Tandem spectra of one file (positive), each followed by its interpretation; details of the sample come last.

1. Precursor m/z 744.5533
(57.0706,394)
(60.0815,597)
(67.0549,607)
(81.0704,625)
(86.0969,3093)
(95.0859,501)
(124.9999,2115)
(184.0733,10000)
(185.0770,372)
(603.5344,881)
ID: Ion formula C41H79NO8P+; adduct and structure open. Class: Glycerophospholipids. Confidence 0.99. tR 193 s.
Fragment ions: 60.0815 = C3H10N+; 67.0549 = C5H7+; 81.0704 = C6H9+; 86.0969 = C5H12N+; 95.0859 = C7H11+; 124.9999 = C2H6O4P+; 184.0733 = C5H15NO4P+; 603.5344 = C39H71O4+

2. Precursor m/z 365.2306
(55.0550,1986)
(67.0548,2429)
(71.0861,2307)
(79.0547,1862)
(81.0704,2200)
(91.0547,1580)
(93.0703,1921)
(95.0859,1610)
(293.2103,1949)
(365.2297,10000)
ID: No annotation. tR 200 s.

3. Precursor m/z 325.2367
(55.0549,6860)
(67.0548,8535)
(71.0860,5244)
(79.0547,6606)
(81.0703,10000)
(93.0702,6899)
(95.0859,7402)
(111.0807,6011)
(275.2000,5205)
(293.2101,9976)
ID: Ion formula C19H33O4+; adduct and structure open. Confidence 1.00. tR 198 s.
Fragment ions: 55.0549 = C4H7+; 67.0548 = C5H7+; 71.0860 = C5H11+; 79.0547 = C6H7+; 81.0703 = C6H9+; 93.0702 = C7H9+; 95.0859 = C7H11+; 111.0807 = C7H11O+

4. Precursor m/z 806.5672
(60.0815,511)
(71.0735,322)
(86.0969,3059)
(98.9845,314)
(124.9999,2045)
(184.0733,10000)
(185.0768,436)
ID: [M+H]+ of PC 38:6, C46H80NO8P (rule-based lipid annotation). tR 201 s.
Fragment ions: 60.0815 = C3H10N+; 86.0969 = C5H12N+; 124.9999 = C2H6O4P+; 184.0733 = C5H15NO4P+

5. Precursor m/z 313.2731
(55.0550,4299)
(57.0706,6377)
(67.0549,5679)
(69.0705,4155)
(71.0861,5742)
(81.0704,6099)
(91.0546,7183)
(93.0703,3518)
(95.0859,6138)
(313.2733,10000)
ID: Ion formula C19H37O3+; adduct and structure open. Confidence 1.00. tR 196 s.
Fragment ions: 55.0550 = C4H7+; 57.0706 = C4H9+; 67.0549 = C5H7+; 69.0705 = C5H9+; 71.0861 = C5H11+; 81.0704 = C6H9+; 91.0546 = C7H7+; 93.0703 = C7H9+; 95.0859 = C7H11+; 313.2733 = precursor

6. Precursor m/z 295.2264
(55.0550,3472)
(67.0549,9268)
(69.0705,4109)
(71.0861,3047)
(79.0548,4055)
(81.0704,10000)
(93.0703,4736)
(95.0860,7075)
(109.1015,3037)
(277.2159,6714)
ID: Ion formula C18H31O3+; adduct and structure open. Confidence 1.00. tR 192 s.
Fragment ions: 55.0550 = C4H7+; 67.0549 = C5H7+; 69.0705 = C5H9+; 71.0861 = C5H11+; 79.0548 = C6H7+; 81.0704 = C6H9+; 93.0703 = C7H9+; 95.0860 = C7H11+; 109.1015 = C8H13+; 277.2159 = C18H29O2+ (loss of H2O)

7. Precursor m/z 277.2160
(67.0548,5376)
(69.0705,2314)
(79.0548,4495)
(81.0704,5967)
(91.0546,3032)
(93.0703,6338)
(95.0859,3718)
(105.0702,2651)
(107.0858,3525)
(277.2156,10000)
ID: Ion formula C18H29O2+; adduct and structure open. Confidence 1.00. tR 196 s.
Fragment ions: 67.0548 = C5H7+; 69.0705 = C5H9+; 79.0548 = C6H7+; 81.0704 = C6H9+; 91.0546 = C7H7+; 93.0703 = C7H9+; 95.0859 = C7H11+; 105.0702 = C8H9+; 107.0858 = C8H11+; 277.2156 = precursor

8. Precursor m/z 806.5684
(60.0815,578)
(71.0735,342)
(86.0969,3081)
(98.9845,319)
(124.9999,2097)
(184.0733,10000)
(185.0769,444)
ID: phosphatidylcholine; PC 38:6; C46H80NO8P; [M+H]+. tR 191 s.
Fragment ions: 60.0815 = C3H10N+; 86.0969 = C5H12N+; 124.9999 = C2H6O4P+; 184.0733 = C5H15NO4P+

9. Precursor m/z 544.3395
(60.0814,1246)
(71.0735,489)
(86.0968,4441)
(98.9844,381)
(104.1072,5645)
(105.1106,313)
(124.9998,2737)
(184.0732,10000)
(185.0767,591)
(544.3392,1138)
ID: Level 3: LPC 20:4 | C28H50NO7P | [M+H]+. tR 198 s.
Fragment ions: 60.0814 = C3H10N+; 86.0968 = C5H12N+; 104.1072 = C5H14NO+; 124.9998 = C2H6O4P+; 184.0732 = C5H15NO4P+; 544.3392 = precursor

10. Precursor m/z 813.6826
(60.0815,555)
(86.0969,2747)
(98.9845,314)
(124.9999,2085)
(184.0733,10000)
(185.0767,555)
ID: sphingomyelin; SM 42:2;O2; C47H93N2O6P; [M+H]+. tR 194 s.
Fragment ions: 60.0815 = C3H10N+; 86.0969 = C5H12N+; 124.9999 = C2H6O4P+; 184.0733 = C5H15NO4P+

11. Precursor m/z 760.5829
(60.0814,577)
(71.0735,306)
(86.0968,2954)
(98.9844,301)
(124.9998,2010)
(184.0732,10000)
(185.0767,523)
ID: [M+H]+ of PC 34:1, C42H82NO8P (rule-based lipid annotation). tR 198 s.
Fragment ions: 60.0814 = C3H10N+; 86.0968 = C5H12N+; 124.9998 = C2H6O4P+; 184.0732 = C5H15NO4P+

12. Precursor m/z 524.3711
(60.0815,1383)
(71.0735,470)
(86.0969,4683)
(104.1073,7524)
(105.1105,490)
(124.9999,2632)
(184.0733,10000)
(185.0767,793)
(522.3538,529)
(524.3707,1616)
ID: Lipid: LPC 18:0 (C26H54NO7P, [M+H]+). tR 198 s.
Fragment ions: 60.0815 = C3H10N+; 86.0969 = C5H12N+; 104.1073 = C5H14NO+; 124.9999 = C2H6O4P+; 184.0733 = C5H15NO4P+; 524.3707 = precursor

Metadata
Organism: Mus musculus
Acquired on: Q Exactive
Study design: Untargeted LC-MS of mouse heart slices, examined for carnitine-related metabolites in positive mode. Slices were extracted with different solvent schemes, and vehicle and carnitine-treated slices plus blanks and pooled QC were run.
Method: C8 column, positive mode, Q Exactive
Material: heart slices
Treatment: vehicle
Latitude and longitude as deposited: 35.19 N, 97.44 W
Extract: methanol-water (1:1)
Title: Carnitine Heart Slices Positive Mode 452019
